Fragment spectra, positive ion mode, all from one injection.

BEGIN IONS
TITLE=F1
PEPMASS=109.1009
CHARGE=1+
79.054 7 C6H7+
81.070 27 C6H9+
86.006 6
91.054 2
94.041 2
107.049 2
107.085 3
109.101 100 C8H13+ precursor
END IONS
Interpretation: Composition C8H13+; not identified further. Estimated probability 1.00. tR 3.2 min.

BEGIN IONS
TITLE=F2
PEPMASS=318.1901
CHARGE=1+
89.060 24 C4H9O2+
95.085 33 C7H11+
109.065 10 C7H9O+
123.080 86 C8H11O+
133.086 21 C6H13O3+
141.091 4
151.075 42 C9H11O2+
157.049 18 C7H9O4+
167.106 23 C10H15O2+
169.086 38 C9H13O3+
195.101 35
213.112 100 C11H17O4+
257.138 20 C13H21O5+
301.163 36 C15H25O6+
END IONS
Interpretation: C15H28NO6+; most likely C15H24O6 as [M+NH4]+. No structure assigned. Estimated probability 0.86. tR 3.6 min.

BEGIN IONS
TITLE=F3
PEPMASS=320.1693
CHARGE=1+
83.049 100 C5H7O+
86.096 9
89.060 4 C4H9O2+
101.060 12 C5H9O2+
107.070 6 C4H11O3+
113.059 17 C6H9O2+
125.059 3
170.117 4
217.050 3
241.106 5 C12H17O5+
275.148 4
285.133 4 C14H21O6+
302.138 7
303.143 9 C14H23O7+
END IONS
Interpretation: Composition C14H26NO7+; not identified further. Estimated probability 0.97. tR 2.7 min.

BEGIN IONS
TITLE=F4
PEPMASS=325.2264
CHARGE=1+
84.081 14 C5H10N+
86.096 100 C5H12N+
91.054 60 C7H7+ benzyl/tropylium
156.011 3
233.164 44 C14H21N2O+
325.226 49 C21H29N2O+ precursor
END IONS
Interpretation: Denatonium, C21H29N2O, [M]+, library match (level 2). SMILES CC[N+](CC)(CC(=O)Nc1c(C)cccc1C)Cc1ccccc1. Belongs to Carboxylic acids and derivatives. tR 3.2 min.

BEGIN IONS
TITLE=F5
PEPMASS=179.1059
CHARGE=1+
107.049 20 C7H7O+
135.080 100 C9H11O+
179.106 29 C11H15O2+ precursor
END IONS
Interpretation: Composition C11H15O2+; not identified further. Estimated probability 0.99. tR 3.7 min.
Candidates for C11H14O2 [M+H]+, with the chance of each: 3-(4-hydroxyphenyl)-3-methylbutanal, CC(C)(CC=O)c1ccc(O)cc1 (0.21) | 2,4,4-trimethyl-1,3-benzodioxine, CC1Oc2ccccc2C(C)(C)O1 (0.03) | not listed (0.76)

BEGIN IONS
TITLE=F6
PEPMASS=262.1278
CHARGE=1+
109.065 3
111.044 5 C6H7O2+
125.059 52 C7H9O2+
153.054 4 C8H9O3+
157.086 25 C8H13O3+
171.065 4 C8H11O4+
185.080 100 C9H13O4+
217.085 3
231.086 33 C10H15O6+
245.101 37 C11H17O6+
END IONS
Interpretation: Composition C11H20NO6+; not identified further. Estimated probability 1.00. tR 2.7 min.

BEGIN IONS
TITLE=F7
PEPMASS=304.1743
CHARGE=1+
81.070 4
89.060 22 C4H9O2+
113.059 4
133.086 27 C6H13O3+
153.091 16 C9H13O2+
199.096 6 C10H15O4+
287.148 100 C14H23O6+
END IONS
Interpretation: C14H26NO6+; most likely C14H22O6 as [M+NH4]+. No structure assigned. Estimated probability 0.90. tR 3.0 min.

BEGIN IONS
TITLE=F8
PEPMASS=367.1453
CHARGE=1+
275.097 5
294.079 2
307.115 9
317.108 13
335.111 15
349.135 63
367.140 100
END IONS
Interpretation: Unassigned. tR 2.9 min.

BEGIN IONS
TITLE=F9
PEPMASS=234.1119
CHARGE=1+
105.033 16 C7H5O+
113.059 7 C6H9O2+
132.080 3 C9H10N+
144.080 34 C10H10N+
149.047 5
150.055 5 C8H8NO2+
160.075 4 C10H10NO+
172.112 4 C12H14N+
188.070 54 C11H10NO2+
192.101 18 C11H14NO2+
206.081 27 C11H12NO3+
216.101 25 C13H14NO2+
220.060 4
234.112 100 C13H16NO3+ precursor
END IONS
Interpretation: C13H16NO3+; most likely C13H15NO3 as [M+H]+. No structure assigned. Estimated probability 0.96. tR 3.3 min.

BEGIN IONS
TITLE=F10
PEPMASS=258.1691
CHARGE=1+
87.044 23 C4H7O2+
91.054 100 C7H7+
131.070 10 C6H11O3+
169.041 4
170.045 9
241.143 7 C13H21O4+
END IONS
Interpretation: Composition C13H24NO4+; not identified further. Estimated probability 1.00. tR 2.8 min.

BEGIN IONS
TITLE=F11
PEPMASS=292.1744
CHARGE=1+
95.085 28 C7H11+
109.064 10 C7H9O+
123.080 100 C8H11O+
141.091 6 C8H13O2+
151.075 28 C9H11O2+
167.106 15 C10H15O2+
169.085 17
185.117 42 C10H17O3+
195.101 19 C11H15O3+
213.111 31 C11H17O4+
257.137 7 C13H21O5+
275.148 16 C13H23O6+
END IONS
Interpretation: C13H26NO6+; most likely C13H22O6 as [M+NH4]+. No structure assigned. Estimated probability 0.98. tR 2.7 min.

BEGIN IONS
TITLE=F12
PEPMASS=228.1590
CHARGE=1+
182.154 71 C11H20NO+
193.121 3
210.148 100 C12H20NO2+
228.159 21 C12H22NO3+ precursor
END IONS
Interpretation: C12H22NO3+; most likely C12H21NO3 as [M+H]+. No structure assigned. Estimated probability 0.94. tR 2.5 min.

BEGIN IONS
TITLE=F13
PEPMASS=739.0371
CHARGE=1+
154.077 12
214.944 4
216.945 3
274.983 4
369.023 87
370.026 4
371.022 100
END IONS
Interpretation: Not annotated. tR 3.7 min.

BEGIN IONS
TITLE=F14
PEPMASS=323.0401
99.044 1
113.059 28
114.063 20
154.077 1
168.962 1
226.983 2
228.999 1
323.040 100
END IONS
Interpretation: No annotation. tR 3.3 min.

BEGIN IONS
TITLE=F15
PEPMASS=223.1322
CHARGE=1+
107.049 14 C7H7O+
135.080 100 C9H11O+
223.132 16 C13H19O3+ precursor
END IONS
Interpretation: Composition C13H19O3+; not identified further. Estimated probability 1.00. tR 3.7 min.

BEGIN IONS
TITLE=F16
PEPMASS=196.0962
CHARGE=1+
136.039 4 C7H6NO2+
153.042 22 C7H7NO3+•
164.083 5
168.065 59 C8H10NO3+
181.073 47 C9H11NO3+•
196.096 100 C10H14NO3+ precursor
END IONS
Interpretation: C10H14NO3+; most likely C10H13NO3 as [M+H]+. No structure assigned. Estimated probability 0.99. tR 3.2 min.

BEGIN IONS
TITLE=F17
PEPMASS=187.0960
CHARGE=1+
79.054 5 C6H7+
81.070 36 C6H9+
99.080 32 C6H11O+
109.065 49 C7H9O+
127.075 100 C7H11O2+
141.091 41 C8H13O2+
155.070 21 C8H11O3+
187.097 5 C9H15O4+ precursor
END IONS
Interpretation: Composition C9H15O4+; not identified further. Estimated probability 1.00. tR 2.7 min.

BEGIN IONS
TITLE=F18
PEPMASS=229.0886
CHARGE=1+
99.080 9 C6H11O+
109.065 58 C7H9O+
111.044 29 C6H7O2+
123.080 85 C8H11O+
141.091 100 C8H13O2+
151.075 49 C9H11O2+
155.106 10 C9H15O2+
166.098 26 C10H14O2+•
169.086 62 C9H13O3+
179.070 24 C10H11O3+
183.101 58 C10H15O3+
187.042 12 C8H11O3S+
212.086 12 C11H16O2S+•
229.088 68 C11H17O3S+ precursor
END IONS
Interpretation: C11H17O3S+; most likely C11H16O3S as [M+H]+. No structure assigned. Estimated probability 0.94. tR 2.4 min.

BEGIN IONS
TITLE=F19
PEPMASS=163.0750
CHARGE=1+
105.033 100 C7H5O+
163.075 35 C10H11O2+ precursor
END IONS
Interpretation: Composition C10H11O2+; not identified further. Estimated probability 1.00. tR 3.4 min.

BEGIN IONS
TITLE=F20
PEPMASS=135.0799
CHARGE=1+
91.054 4 C7H7+
95.049 11 C6H7O+
105.070 4 C8H9+
107.049 81 C7H7O+
107.085 35 C8H11+
135.080 100 C9H11O+ precursor
END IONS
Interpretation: Composition C9H11O+; not identified further. Estimated probability 1.00. tR 3.8 min.

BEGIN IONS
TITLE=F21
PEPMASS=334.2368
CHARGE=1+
113.059 100 C6H9O2+
116.070 7 C5H10NO2+
143.070 14 C7H11O3+
179.106 10 C11H15O2+
219.174 31 C15H23O+
END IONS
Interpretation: Composition C20H32NO3+; not identified further. Estimated probability 1.00. tR 3.4 min.

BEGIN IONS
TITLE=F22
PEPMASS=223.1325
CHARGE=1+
107.049 13 C7H7O+
135.080 100 C9H11O+
223.132 16 C13H19O3+ precursor
END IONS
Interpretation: Composition C13H19O3+; not identified further. Estimated probability 1.00. tR 2.4 min.

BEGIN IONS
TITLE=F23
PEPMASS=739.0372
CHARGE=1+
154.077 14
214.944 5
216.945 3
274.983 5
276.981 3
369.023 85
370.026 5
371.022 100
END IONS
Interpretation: Not annotated. tR 3.8 min.

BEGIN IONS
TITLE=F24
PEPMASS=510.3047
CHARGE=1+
89.060 22
107.049 6 C7H7O+
133.086 20
135.080 100 C9H11O+
161.096 10 C11H13O+
179.106 18 C11H15O2+
223.132 81 C13H19O3+
267.158 57 C15H23O4+
299.163 3
311.184 10 C17H27O5+
359.205 3
END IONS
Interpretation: Composition C27H44NO8+; not identified further. Likely class: Benzene and substituted derivatives. Estimated probability 0.98. tR 3.9 min.

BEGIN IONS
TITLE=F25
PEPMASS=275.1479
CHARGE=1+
95.085 33 C7H11+
109.065 10 C7H9O+
123.080 100 C8H11O+
141.091 5 C8H13O2+
151.075 23 C9H11O2+
167.106 14 C10H15O2+
169.086 16 C9H13O3+
185.117 38 C10H17O3+
195.101 14 C11H15O3+
213.112 23 C11H17O4+
257.138 4
275.148 8 C13H23O6+ precursor
END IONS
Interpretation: Composition C13H23O6+; not identified further. Estimated probability 1.00. tR 2.7 min.

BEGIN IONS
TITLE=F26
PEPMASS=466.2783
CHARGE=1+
89.059 9
107.049 5 C7H7O+
133.086 7
135.080 86 C9H11O+
161.096 6 C11H13O+
179.106 81 C11H15O2+
223.132 100 C13H19O3+
267.158 18 C15H23O4+
311.184 3
END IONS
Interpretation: C25H40NO7+; most likely C25H36O7 as [M+NH4]+. No structure assigned. Likely class: Benzene and substituted derivatives. Estimated probability 0.99. tR 3.8 min.
Candidates for C25H36O7 [M+NH4]+, with the chance of each: CC(C)(c1ccc(OCCOCCO)cc1)c1ccc(OCCOCCOCCO)cc1 (in silico) (0.21) | not listed (0.79)

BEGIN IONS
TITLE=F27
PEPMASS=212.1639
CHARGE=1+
81.070 4
83.085 4
93.070 5 C7H9+
95.085 13 C7H11+
107.085 15 C8H11+
109.101 37 C8H13+
121.101 15 C9H13+
123.116 9 C9H15+
149.132 96 C11H17+
159.116 6 C12H15+
167.143 100 C11H19O+
177.127 9 C12H17O+
195.137 5 C12H19O2+
END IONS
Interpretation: Composition C12H22NO2+; not identified further. Estimated probability 1.00. tR 3.0 min.

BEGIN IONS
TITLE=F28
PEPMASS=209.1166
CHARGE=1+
91.054 15 C7H7+
107.049 6 C7H7O+
119.049 100 C8H7O+
131.049 11 C9H7O+
135.080 9 C9H11O+
145.064 4 C10H9O+
149.059 5 C9H9O2+
161.096 23 C11H13O+
173.096 5 C12H13O+
END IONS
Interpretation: Composition C12H17O3+; not identified further. Estimated probability 1.00. tR 3.5 min.

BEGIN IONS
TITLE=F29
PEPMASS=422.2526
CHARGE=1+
107.049 3
135.080 53 C9H11O+
179.106 100 C11H15O2+
223.132 44 C13H19O3+
267.158 7 C15H23O4+
END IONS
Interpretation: Composition C23H36NO6+; not identified further. Estimated probability 1.00. tR 3.8 min.

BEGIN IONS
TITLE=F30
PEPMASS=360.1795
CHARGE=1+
88.039 100 C3H6NO2+
107.049 5 C7H7O+
113.059 9 C6H9O2+
135.080 49 C9H11O+
169.086 4
179.106 82 C11H15O2+
END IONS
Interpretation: Composition C20H26NO5+; not identified further. Estimated probability 0.92. tR 3.8 min.

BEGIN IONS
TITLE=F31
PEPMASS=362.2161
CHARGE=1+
99.080 24 C6H11O+
113.059 100 C6H9O2+
127.039 22 C6H7O3+
127.075 19 C7H11O2+
171.065 8 C8H11O4+
171.101 27 C9H15O3+
239.127 6
END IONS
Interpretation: C17H32NO7+; most likely C17H28O7 as [M+NH4]+. No structure assigned. Estimated probability 0.97. tR 3.8 min.

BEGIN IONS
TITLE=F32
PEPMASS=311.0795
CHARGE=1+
92.049 3 C6H6N+ (piece *c1ccc(N)cc1)
108.044 25 C6H6NO+
127.050 2 C5H7N2O2+
154.061 2 C6H8N3O2+ (piece *Nc1cc(OC)nc(OC)n1)
155.069 4
156.011 51 C6H6NO2S+ (piece *S(=O)(=O)c1ccc(N)cc1)
156.076 57 C6H10N3O2+ (piece *Nc1cc(OC)nc(OC)n1)
173.058 3
194.081 2
195.084 4
218.023 10 C6H8N3O4S+ (piece *S(=O)(=O)Nc1cc(OC)nc(OC)n1)
230.079 3
245.103 18 C12H13N4O2+
311.080 100 C12H15N4O4S+ precursor
END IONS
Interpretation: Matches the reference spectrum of Sulfadimethoxine. Formula C12H14N4O4S, ion [M+H]+, structure COc1cc(NS(=O)(=O)c2ccc(N)cc2)nc(OC)n1. Belongs to Benzene and substituted derivatives. tR 2.9 min.

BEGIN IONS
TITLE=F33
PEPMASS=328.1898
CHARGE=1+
86.097 3 C5H12N+
94.065 6 C6H8N+
113.059 3 C6H9O2+
118.065 8 C8H8N+
132.080 9 C9H10N+
161.060 5 C10H9O2+
163.111 4 C11H15O+
205.085 5 C12H13O3+
264.152 3
282.134 2
282.184 3 C19H24NO+
296.118 3
300.196 3 C19H26NO2+
328.190 100 C20H26NO3+ precursor
END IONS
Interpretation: Composition C20H26NO3+; not identified further. Estimated probability 0.95. tR 2.9 min.

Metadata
Species: Homo sapiens
Acquired on: Q Exactive
Sample metadata: material: tooth powder; extract: methanol-water (1:1); clinical group: no disease reported; method: C18 reverse phase, ESI positive, Q Exactive
Study: phase2 1000 teeth
Keywords: Teeth, Stains
